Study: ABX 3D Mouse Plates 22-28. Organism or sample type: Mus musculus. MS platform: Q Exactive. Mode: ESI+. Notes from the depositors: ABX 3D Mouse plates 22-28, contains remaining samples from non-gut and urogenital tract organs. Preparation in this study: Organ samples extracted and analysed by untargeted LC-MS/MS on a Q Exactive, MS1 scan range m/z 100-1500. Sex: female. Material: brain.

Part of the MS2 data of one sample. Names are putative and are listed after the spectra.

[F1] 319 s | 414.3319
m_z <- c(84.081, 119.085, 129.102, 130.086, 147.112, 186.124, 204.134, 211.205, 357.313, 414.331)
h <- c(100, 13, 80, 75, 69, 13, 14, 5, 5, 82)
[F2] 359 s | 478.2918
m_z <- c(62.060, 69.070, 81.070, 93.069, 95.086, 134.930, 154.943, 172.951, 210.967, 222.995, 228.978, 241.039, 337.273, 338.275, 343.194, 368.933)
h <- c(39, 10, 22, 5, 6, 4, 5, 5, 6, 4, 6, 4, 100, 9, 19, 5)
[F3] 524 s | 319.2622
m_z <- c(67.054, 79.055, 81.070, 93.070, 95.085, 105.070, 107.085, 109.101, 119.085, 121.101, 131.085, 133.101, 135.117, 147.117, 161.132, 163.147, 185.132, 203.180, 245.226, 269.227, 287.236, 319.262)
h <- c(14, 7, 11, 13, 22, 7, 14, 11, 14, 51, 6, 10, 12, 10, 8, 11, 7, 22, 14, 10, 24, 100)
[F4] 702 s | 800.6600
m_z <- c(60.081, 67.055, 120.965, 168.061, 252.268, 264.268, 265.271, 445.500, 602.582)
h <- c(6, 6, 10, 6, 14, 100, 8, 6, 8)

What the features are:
F1 (414.3319): Ion C22H44N3O4+, likely [M+H]+ of C22H43N3O4; structure open. Likely class: Carboxylic acids and derivatives.
Peak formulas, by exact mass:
  84.081 C5H10N+
  119.085 C9H11+
  129.102 C6H13N2O+
  130.086 C6H12NO2+
  147.112 C6H15N2O2+
  186.124 C8H16N3O2+
  204.134 C8H18N3O3+
  211.205 C14H27O+
  414.331 C22H44N3O4+ precursor
Structure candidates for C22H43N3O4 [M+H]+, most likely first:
  CCCCCCCCCCCCCC(=O)NCC(=O)NC(CCCCN)C(=O)O (in silico): 22%
  something else: 78%
F2 (478.2918): Level 3: LPE 18:2 | C23H44NO7P | [M+H]+.
Peak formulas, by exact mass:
  62.060 C2H8NO+
  69.070 C5H9+
  81.070 C6H9+
  93.069 C7H9+
  95.086 C7H11+
  337.273 C21H37O3+
F3 (319.2622): Ion formula C21H35O2+; adduct and structure open.
Peak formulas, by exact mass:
  67.054 C5H7+
  79.055 C6H7+
  81.070 C6H9+
  93.070 C7H9+
  95.085 C7H11+
  105.070 C8H9+
  107.085 C8H11+
  109.101 C8H13+
  119.085 C9H11+
  121.101 C9H13+
  131.085 C10H11+
  133.101 C10H13+
  135.117 C10H15+
  147.117 C11H15+
  161.132 C12H17+
  163.147 C12H19+
  203.180 C15H23+
  245.226 C18H29+ (loss of C3H6O2)
  269.227 C20H29+ (loss of CH6O2)
  287.236 C20H31O+ (loss of CH4O)
  319.262 C21H35O2+ precursor
F4 (800.6600): Lipid HexCer 40:1;O3 (C46H89NO9, [M+H]+); chains and positions are not fixed. (p = 0.93).
Peak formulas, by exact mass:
  60.081 C3H10N+
  67.055 C5H7+
  252.268 C17H34N+
  264.268 C18H34N+
